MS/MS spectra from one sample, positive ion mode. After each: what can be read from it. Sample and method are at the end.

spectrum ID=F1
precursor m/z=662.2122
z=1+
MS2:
- 69.0334|18% C4H5O+
- 71.0127|65% C3H3O2+
- 71.0490|25% C4H7O+
- 83.0490|100% C5H7O+
- 85.0283|86% C4H5O2+
- 95.0490|22% C6H7O+
- 97.0283|26% C5H5O2+
- 97.0649|31% C6H9O+
- 111.0439|84% C6H7O2+
- 113.0231|17% C5H5O3+
- 129.0544|20% C6H9O3+
- 141.0186|19% C6H5O4+
- 143.0702|25% C7H11O3+
- 153.0551|19% C8H9O3+
- 157.0495|49% C7H9O4+
- 171.0649|80% C8H11O4+
- 241.0702|40% C11H13O6+
- 259.0808|31% C11H15O7+
//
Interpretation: Ion C24H40NO20+, likely [M+NH4]+ of C24H36O20; structure open. It comes off at 1.8 min.

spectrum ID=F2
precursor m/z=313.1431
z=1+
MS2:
- 70.0651|4%
- 81.0334|11% C5H5O+
- 91.0541|100% C7H7+
- 92.0574|4%
- 109.0281|6% C6H5O2+
- 116.0706|3%
- 137.0598|2%
- 149.0232|48% C8H5O3+
- 150.0272|2%
- 167.0706|3%
//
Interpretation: [M+H]+ of C19H20O4: Benzyl butyl phthalate, CCCCOC(=O)c1ccccc1C(=O)OCc1ccccc1, or an isomer much like it. It comes off at 1.8 min.
Ranked candidates for C19H20O4 [M+H]+: Benzyl butyl phthalate, CCCCOC(=O)c1ccccc1C(=O)OCc1ccccc1 (0.47); not listed (0.53)

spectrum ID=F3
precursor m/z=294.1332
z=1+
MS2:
- 70.0651|3% C4H8N+
- 81.0334|3% C5H5O+
- 84.0807|4% C5H10N+
- 107.0489|4% C7H7O+
- 115.0388|3% C5H7O3+
- 129.0182|2% C5H5O4+
- 146.0602|3% C9H8NO+
- 157.0494|12% C7H9O4+
- 160.0966|4% C7H14NO3+
- 172.0964|2% C8H14NO3+
- 186.0913|4% C12H12NO+
- 204.1016|36% C12H14NO2+ (C3H6O3 lost)
- 205.1052|2%
- 212.1061|2% C14H14NO+ (CH6O4 lost)
- 230.1174|3% C14H16NO2+ (CH2O2 + H2O lost)
- 258.1124|2% C15H16NO3+ (2 H2O lost)
- 276.1225|6% C15H18NO4+ (H2O lost)
- 294.1330|100% C15H20NO5+ (precursor)
//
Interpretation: Ion C15H20NO5+, likely [M+H]+ of C15H19NO5; structure open. It comes off at 1.8 min.

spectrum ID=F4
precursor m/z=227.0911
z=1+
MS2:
- 93.0696|2%
- 103.0542|3%
- 107.0487|3%
- 121.0646|10% C8H9O+
- 131.0490|8% C9H7O+ (C2H8O4 lost)
- 137.0595|7% C8H9O2+ (C3H6O3 lost)
- 140.0464|3%
- 149.0596|17% C9H9O2+ (C2H6O3 lost)
- 159.0438|7% C10H7O2+ (CH8O3 lost)
- 167.0700|100% C9H11O3+ (C2H4O2 lost)
- 168.0735|7%
- 177.0544|33% C10H9O3+ (CH6O2 lost)
- 178.0585|2%
- 191.0699|2%
- 209.0802|5% C11H13O4+ (H2O lost)
//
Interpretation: Ion C11H15O5+, likely [M+H]+ of C11H14O5; structure open. It comes off at 1.8 min.

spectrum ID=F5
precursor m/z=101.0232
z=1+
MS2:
- 55.0181|36% C3H3O+ (CH2O2 lost)
- 55.0545|22%
- 56.0497|12%
- 56.9650|10%
- 58.0289|4%
- 59.0494|11%
- 61.0074|5%
- 61.0397|4%
- 69.0335|5%
- 70.0125|5%
- 72.0806|4%
- 73.0284|100% C3H5O2+ (CO lost)
- 74.0963|10%
- 82.0651|8%
- 83.0490|25%
- 83.0851|7%
- 85.0282|11%
- 101.0232|26% C4H5O3+ (precursor)
//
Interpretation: Ion C4H5O3+, likely [M+H]+ of C4H4O3; structure open. It comes off at 1.9 min.

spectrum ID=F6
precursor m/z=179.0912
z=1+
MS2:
- 55.0545|9% C4H7+
- 59.0493|13% C3H7O+
- 69.0335|98% C4H5O+
- 73.0284|13% C3H5O2+
- 75.0260|14%
- 83.0490|100% C5H7O+ (C2H8O4 lost)
- 85.0284|18% C4H5O2+ (C3H10O3 lost)
- 97.0646|13% C6H9O+ (CH6O4 lost)
- 105.0333|11%
- 111.0439|73% C6H7O2+ (CH8O3 lost)
- 118.0316|15%
- 119.0491|15%
- 119.0854|8%
- 125.0593|10% C7H9O2+ (3 H2O lost)
- 129.0543|35% C6H9O3+ (CH6O2 lost)
- 143.0700|15% C7H11O3+ (2 H2O lost)
- 147.0439|34%
- 161.0961|9%
//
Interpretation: Ion C7H15O5+, likely [M+H]+ of C7H14O5; structure open. It comes off at 1.9 min.

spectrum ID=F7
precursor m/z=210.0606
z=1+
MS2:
- 68.9972|4% C3HO2+
- 111.0076|32% C5H3O3+ (CH9NO4 lost)
- 129.0181|100% C5H5O4+ (CH7NO3 lost)
- 130.0217|2%
- 139.0025|58%
- 140.0061|2%
- 147.0288|17% C5H7O5+ (CH5NO2 lost)
- 149.0597|4%
- 157.0131|22% C6H5O5+ (2 H2O + NH3 lost)
- 175.0236|10% C6H7O6+ (H2O + NH3 lost)
- 177.0546|5%
//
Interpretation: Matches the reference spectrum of Citric acid. Formula C6H8O7, ion [M+NH4]+, structure O=C(O)CC(O)(CC(=O)O)C(=O)O. It comes off at 1.9 min.

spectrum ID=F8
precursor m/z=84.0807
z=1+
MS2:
- 55.0543|3% C4H7+ (CH3N lost)
- 56.0497|6% C3H6N+ (C2H4 lost)
- 57.0337|1%
- 57.0700|1% C4H9+ (HCN lost)
- 62.9656|1%
- 67.0164|1%
- 67.0543|2% C5H7+ (NH3 lost)
- 68.0495|1% C4H6N+ (CH4 lost)
- 69.0572|2%
- 80.0489|1%
- 82.0650|3%
- 84.0807|100% C5H10N+ (precursor)
//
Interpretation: Ion formula C5H10N+; adduct and structure open. It comes off at 1.9 min.

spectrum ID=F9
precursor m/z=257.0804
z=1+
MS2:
- 89.0596|27%
- 91.0542|4%
- 95.0489|16% C6H7O+
- 107.0490|48% C7H7O+
- 115.9639|17%
- 119.0490|76% C8H7O+
- 123.0438|100% C7H7O2+
- 128.0704|31%
- 133.0859|20%
- 135.0438|51% C8H7O2+
- 147.0438|5% C9H7O2+
- 157.0835|4%
- 212.0920|16%
- 217.0679|3%
- 227.0688|4%
- 229.0860|14% C14H13O3+ (CO lost)
- 239.0712|5%
- 239.1491|3%
//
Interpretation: Ion C15H13O4+, likely [M+H]+ of C15H12O4; structure open. It comes off at 2.0 min.

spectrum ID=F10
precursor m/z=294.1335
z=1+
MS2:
- 70.0650|7% C4H8N+
- 81.0334|3%
- 100.0755|14% C5H10NO+
- 115.0390|25% C5H7O3+
- 116.0702|3%
- 129.0180|17% C5H5O4+
- 133.0493|3%
- 157.0496|100% C7H9O4+
- 160.0968|2%
- 186.0913|3%
- 204.1023|26% C12H14NO2+ (C3H6O3 lost)
- 205.1056|4%
- 230.1190|3%
- 258.1128|2%
- 276.1238|4%
- 294.1328|71% C15H20NO5+ (precursor)
//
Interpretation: Ion formula C15H20NO5+; adduct and structure open. It comes off at 2.0 min.

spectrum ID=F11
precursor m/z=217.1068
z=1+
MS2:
- 55.0543|6% C4H7+
- 69.0699|17% C5H9+
- 83.0490|25% C5H7O+
- 89.0593|4%
- 99.0437|5% C5H7O2+
- 101.0596|11% C5H9O2+
- 111.0439|49% C6H7O2+
- 111.1166|7% C8H15+
- 129.0696|7%
- 155.0701|100% C8H11O3+ (C2H6O2 lost)
- 156.0735|5%
- 158.0594|4%
- 172.0966|20%
- 173.0808|86% C8H13O4+ (C2H4O lost)
- 174.0840|6%
- 182.0444|4%
- 199.0953|9% C10H15O4+ (H2O lost)
- 217.1060|82% C10H17O5+ (precursor)
//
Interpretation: Ion formula C10H17O5+; adduct and structure open. It comes off at 2.0 min.

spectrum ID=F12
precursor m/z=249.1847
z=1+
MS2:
- 85.0284|15% C4H5O2+
- 114.0912|4%
- 116.0704|5%
- 118.0777|28% C9H10+•
- 150.0672|3%
- 160.1246|7%
- 161.0959|100% C11H13O+ (C5H12O lost)
- 162.0991|7%
- 167.0338|5%
- 169.0489|6%
- 173.0482|3%
- 176.1198|6%
- 195.0291|10%
//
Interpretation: Ion formula C16H25O2+; adduct and structure open. Possibly formed in the source. It comes off at 2.0 min.

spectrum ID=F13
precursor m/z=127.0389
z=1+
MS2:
- 53.0388|7% C4H5+ (C2H2O3 lost)
- 69.0335|7% C4H5O+ (C2H2O2 lost)
- 71.0128|5% C3H3O2+ (C3H4O lost)
- 71.0491|9% C4H7O+ (C2O2 lost)
- 79.0541|5%
- 81.0334|100% C5H5O+ (CH2O2 lost)
- 81.0697|14%
- 82.0366|5%
- 82.0648|4%
- 85.0282|6% C4H5O2+ (C2H2O lost)
- 96.0329|7%
- 99.0437|5% C5H7O2+ (CO lost)
- 100.0755|11%
- 105.0382|6%
- 109.0283|12% C6H5O2+ (H2O lost)
- 109.0649|5%
- 109.1010|13%
- 127.0388|27% C6H7O3+ (precursor)
//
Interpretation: Ion formula C6H7O3+; adduct and structure open. Possibly formed in the source. It comes off at 2.0 min.

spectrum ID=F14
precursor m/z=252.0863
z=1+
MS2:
- 59.0492|10% C3H7O+
- 81.0333|11% C5H5O+
- 85.0282|11% C4H5O2+
- 107.0493|15% C7H7O+
- 109.0281|8% C6H5O2+
- 120.0569|29% C8H8O+•
- 130.0862|7%
- 149.0232|30% C8H5O3+
- 152.0477|5%
- 163.0753|12% C10H11O2+ (C2H3NO3 lost)
- 179.0704|7% C10H11O3+ (C2H3NO2 lost)
- 189.0543|72% C11H9O3+ (CH5NO2 lost)
- 191.0701|100% C11H11O3+ (CH3NO2 lost)
- 192.0733|9%
- 205.1051|41%
- 206.0811|11% C11H12NO3+ (CH2O2 lost)
- 208.0966|9% C11H14NO3+ (CO2 lost)
- 252.0867|20% C12H14NO5+ (precursor)
//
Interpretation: Ion formula C12H14NO5+; adduct and structure open. It comes off at 2.2 min.

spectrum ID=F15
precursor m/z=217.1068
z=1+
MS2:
- 69.0698|22% C5H9+
- 70.0650|6%
- 83.0490|23% C5H7O+
- 89.0595|8% C4H9O2+
- 101.0598|12% C5H9O2+
- 111.0439|58% C6H7O2+
- 111.1170|10% C8H15+
- 114.0912|7%
- 129.0698|5%
- 135.9264|5%
- 155.0700|100% C8H11O3+ (C2H6O2 lost)
- 156.0738|8%
- 172.0600|8%
- 172.0966|33%
- 173.0807|90% C8H13O4+ (C2H4O lost)
- 174.0842|5%
- 199.0963|9% C10H15O4+ (H2O lost)
- 217.1066|67% C10H17O5+ (precursor)
//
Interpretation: Ion formula C10H17O5+; adduct and structure open. It comes off at 2.2 min.

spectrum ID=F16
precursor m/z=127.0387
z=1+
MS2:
- 53.0389|6% C4H5+ (C2H2O3 lost)
- 67.0543|4%
- 69.0335|7% C4H5O+ (C2H2O2 lost)
- 71.0127|4% C3H3O2+ (C3H4O lost)
- 71.0491|8% C4H7O+ (C2O2 lost)
- 79.0541|3%
- 81.0334|100% C5H5O+ (CH2O2 lost)
- 81.0698|11%
- 82.0367|5%
- 82.0649|4%
- 85.0283|5% C4H5O2+ (C2H2O lost)
- 90.9031|2%
- 99.0440|6% C5H7O2+ (CO lost)
- 100.0755|4%
- 109.0282|12% C6H5O2+ (H2O lost)
- 109.0647|4%
- 109.1011|10%
- 127.0389|23% C6H7O3+ (precursor)
//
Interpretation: Ion formula C6H7O3+; adduct and structure open. Possibly formed in the source. It comes off at 2.2 min.

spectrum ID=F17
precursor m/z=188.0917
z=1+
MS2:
- 67.0541|24% C5H7+
- 70.0651|62% C4H8N+
- 75.0260|47%
- 84.0443|62% C4H6NO+
- 101.9644|41%
- 102.0368|45%
- 113.9636|56%
- 114.0549|100% C5H8NO2+ (C3H6O2 lost)
- 119.9753|22%
- 128.0704|57% C6H10NO2+ (C2H4O2 lost)
- 142.0496|76% C6H8NO3+ (C2H6O lost)
- 142.0860|54% C7H12NO2+ (CH2O2 lost)
- 146.9737|32%
- 169.1587|21%
- 169.9905|26%
- 170.0810|35% C8H12NO3+ (H2O lost)
- 173.0837|28%
- 188.0911|25% C8H14NO4+ (precursor)
//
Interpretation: Ion formula C8H14NO4+; adduct and structure open. It comes off at 2.2 min.

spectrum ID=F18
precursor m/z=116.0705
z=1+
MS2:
- 59.0493|10% C3H7O+ (C2H3NO lost)
- 70.0651|100% C4H8N+ (CH2O2 lost)
- 71.0491|2%
- 71.0684|4%
- 75.0260|22%
- 85.0282|4%
- 88.0756|7% C4H10NO+ (CO lost)
- 93.0367|2%
- 116.0705|28% C5H10NO2+ (precursor)
//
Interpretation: Ion formula C5H10NO2+; adduct and structure open. It comes off at 2.2 min.

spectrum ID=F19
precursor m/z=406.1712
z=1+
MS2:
- 70.0650|17%
- 85.0282|23% C4H5O2+
- 97.0281|7% C5H5O2+
- 112.0757|10%
- 133.0282|26% C8H5O2+
- 137.0596|5% C8H9O2+
- 149.0594|19% C9H9O2+
- 155.0700|6% C8H11O3+
- 157.0492|7% C7H9O4+
- 158.0814|15% C7H12NO3+
- 165.0543|50% C9H9O3+
- 167.0699|23% C9H11O3+
- 169.0497|12% C8H9O4+
- 177.0544|100% C10H9O3+
- 178.0578|6%
- 191.0708|11% C11H11O3+
- 197.0808|55% C10H13O4+
- 209.0804|63% C11H13O4+
//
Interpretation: Ion C17H28NO10+, likely [M+NH4]+ of C17H24O10; structure open. It comes off at 2.2 min.
Ranked candidates for C17H24O10 [M+NH4]+: COc1cc(C2OC3C(OC2CO)OC(CO)C(O)C3O)cc(OC)c1O (0.06); COc1ccc(C2OC3C(OC2CO)OC(CO)C(O)C3O)c(OC)c1O (0.06); not listed (0.88)

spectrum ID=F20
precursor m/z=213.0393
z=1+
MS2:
- 67.0543|10%
- 81.0334|100% C5H5O+
- 82.0367|8%
- 93.0335|7% C6H5O+
- 95.0490|37% C6H7O+
- 99.0441|5%
- 109.0283|46% C6H5O2+
- 121.0283|25% C7H5O2+ (C2H4O4 lost)
- 123.0440|22% C7H7O2+ (C2H2O4 lost)
- 125.0232|17% C6H5O3+ (C3H4O3 lost)
- 127.0385|9% C6H7O3+ (C3H2O3 lost)
- 131.9298|6%
- 139.0389|12% C7H7O3+ (C2H2O3 lost)
- 141.0542|5%
- 149.0233|17% C8H5O3+ (CH2O2 + H2O lost)
- 167.0339|31% C8H7O4+ (CH2O2 lost)
- 167.0704|5%
- 195.0289|47% C9H7O5+ (H2O lost)
//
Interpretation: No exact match. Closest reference: Gallic acid, O=C(O)c1cc(O)c(O)c(O)c1 ([M+H]+ 171.0288), shifted by +42.0106 (+C2H2O). Ion C9H9O6+, neutral C9H8O6. The scaffold is a hypothesis. It comes off at 2.2 min.

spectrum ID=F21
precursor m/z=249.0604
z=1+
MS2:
- 85.0283|11% C4H5O2+
- 95.0491|9% C6H7O+
- 118.0777|12%
- 121.0283|5% C7H5O2+
- 123.0439|16% C7H7O2+
- 125.0235|6% C6H5O3+
- 139.0388|4%
- 141.0545|7% C7H9O3+
- 149.0230|5% C8H5O3+
- 161.0959|47%
- 167.0338|31% C8H7O4+ (CH6O4 lost)
- 169.0496|5% C8H9O4+ (CH4O4 lost)
- 176.1071|5%
- 185.0442|9% C8H9O5+ (CH2O2 + H2O lost)
- 195.0287|100% C9H7O5+ (3 H2O lost)
- 196.0320|8%
- 204.1018|58%
- 213.0394|13% C9H9O6+ (2 H2O lost)
//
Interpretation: Ion C9H13O8+, likely [M+H]+ of C9H12O8; structure open. It comes off at 2.2 min.

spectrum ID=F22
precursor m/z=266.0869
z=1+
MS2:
- 95.0490|5% C6H7O+
- 116.0705|4%
- 123.0439|12% C7H7O2+
- 125.0233|4%
- 139.0387|2%
- 141.0544|8% C7H9O3+
- 151.0389|2%
- 167.0337|32% C8H7O4+ (CH9NO4 lost)
- 185.0443|18% C8H9O5+ (CH7NO3 lost)
- 195.0286|100% C9H7O5+ (H9NO3 lost)
- 196.0320|6%
- 213.0391|56% C9H9O6+ (2 H2O + NH3 lost)
- 214.0425|4%
- 231.0495|3%
//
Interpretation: Ion C9H16NO8+, likely [M+NH4]+ of C9H12O8; structure open. It comes off at 2.3 min.

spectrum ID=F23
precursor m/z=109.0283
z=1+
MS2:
- 53.0389|15% C4H5+ (C2O2 lost)
- 67.0540|3%
- 72.9372|6%
- 77.9985|3%
- 81.0334|100% C5H5O+ (CO lost)
- 82.0368|6%
//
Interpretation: Ion formula C6H5O2+; adduct and structure open. Possibly formed in the source. It comes off at 2.3 min.

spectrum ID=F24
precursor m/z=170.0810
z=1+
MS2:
- 69.0698|10% C5H9+
- 70.0652|31% C4H8N+
- 81.0698|12% C6H9+ (C2H3NO3 lost)
- 93.0699|23% C7H9+ (CH3NO3 lost)
- 96.9609|13%
- 107.0855|28%
- 107.9597|13%
- 109.1013|13%
- 111.0438|12% C6H7O2+ (C2H5NO lost)
- 114.0914|15% C6H12NO+ (C2O2 lost)
- 123.0915|37%
- 123.1166|9%
- 124.0756|9% C7H10NO+ (CH2O2 lost)
- 128.9505|36%
- 133.1012|13%
- 142.0862|100% C7H12NO2+ (CO lost)
- 143.0899|15%
- 170.0812|64% C8H12NO3+ (precursor)
//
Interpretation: Ion formula C8H12NO3+; adduct and structure open. It comes off at 2.3 min.

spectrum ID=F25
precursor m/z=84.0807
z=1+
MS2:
- 55.0544|5% C4H7+ (CH3N lost)
- 55.9386|1%
- 56.0496|5% C3H6N+ (C2H4 lost)
- 56.0580|1%
- 56.9651|1%
- 60.9425|1%
- 67.0167|2%
- 67.0542|2% C5H7+ (NH3 lost)
- 69.0572|2%
- 80.0232|1%
- 82.0649|5%
- 84.0807|100% C5H10N+ (precursor)
//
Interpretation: Ion formula C5H10N+; adduct and structure open. It comes off at 2.3 min.

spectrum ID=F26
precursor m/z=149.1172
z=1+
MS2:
- 59.0493|55% C3H7O+ (C4H10O2 lost)
- 67.0543|6% C5H7+ (C2H10O3 lost)
- 71.0492|12% C4H7O+ (C3H10O2 lost)
- 73.0647|100% C4H9O+ (C3H8O2 lost)
- 74.0679|4%
- 85.0283|6%
- 87.0438|5% C4H7O2+ (C3H10O lost)
- 89.9397|4%
- 90.9028|3%
- 104.0086|5%
- 105.0331|6%
- 113.0594|9%
- 121.0282|24%
- 122.0189|4%
- 130.9665|8%
- 131.0489|3%
- 131.9294|6%
- 132.0035|18%
//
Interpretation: Ion C7H17O3+, likely [M+H]+ of C7H16O3; structure open. It comes off at 2.3 min.

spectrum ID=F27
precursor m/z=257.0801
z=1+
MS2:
- 89.0595|24%
- 95.0489|22% C6H7O+
- 105.0328|3%
- 107.0490|61% C7H7O+
- 119.0489|84% C8H7O+
- 123.0438|100% C7H7O2+
- 124.0478|3%
- 133.0859|12%
- 135.0437|47% C8H7O2+
- 147.0438|10% C9H7O2+
- 163.0377|3%
- 163.0751|10%
- 183.0801|3%
- 211.0763|4%
- 217.0686|4%
- 229.0853|18% C14H13O3+ (CO lost)
- 239.0705|12% C15H11O3+ (H2O lost)
- 239.1487|3%
//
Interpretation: Ion formula C15H13O4+; adduct and structure open. It comes off at 2.3 min.

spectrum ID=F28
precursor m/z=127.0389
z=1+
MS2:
- 53.0388|4%
- 67.0543|4%
- 69.0334|5% C4H5O+ (C2H2O2 lost)
- 71.0127|3%
- 71.0492|7% C4H7O+ (C2O2 lost)
- 78.9493|4%
- 81.0334|100% C5H5O+ (CH2O2 lost)
- 81.0697|17%
- 82.0367|3%
- 85.0284|3%
- 99.0441|3%
- 100.0757|4%
- 107.9313|8%
- 109.0283|25% C6H5O2+ (H2O lost)
- 109.0648|4%
- 109.1012|13%
- 110.1419|5%
- 127.0391|25% C6H7O3+ (precursor)
//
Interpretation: Ion formula C6H7O3+; adduct and structure open. Possibly formed in the source. It comes off at 2.4 min.

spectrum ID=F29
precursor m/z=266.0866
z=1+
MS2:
- 70.0652|7%
- 95.0489|4%
- 98.9839|4%
- 116.0705|26%
- 123.0439|11% C7H7O2+
- 125.0232|3%
- 141.0548|7% C7H9O3+
- 149.0230|3%
- 151.0388|12% C8H7O3+
- 167.0338|30% C8H7O4+ (CH9NO4 lost)
- 177.0907|4%
- 185.0446|16% C8H9O5+ (CH7NO3 lost)
- 195.0287|100% C9H7O5+ (H9NO3 lost)
- 196.0323|5%
- 213.0392|55% C9H9O6+ (2 H2O + NH3 lost)
- 214.0424|2%
- 231.0498|2%
//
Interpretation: Ion formula C9H16NO8+; adduct and structure open. Class: Carboxylic acids and derivatives. It comes off at 2.4 min.

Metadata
The study covers: Aspergillaceae sp., Meruliaceae sp.
MS platform: Q Exactive Plus
Extract: 50/50 methanol/water
Material: unwetted wood shavings
Data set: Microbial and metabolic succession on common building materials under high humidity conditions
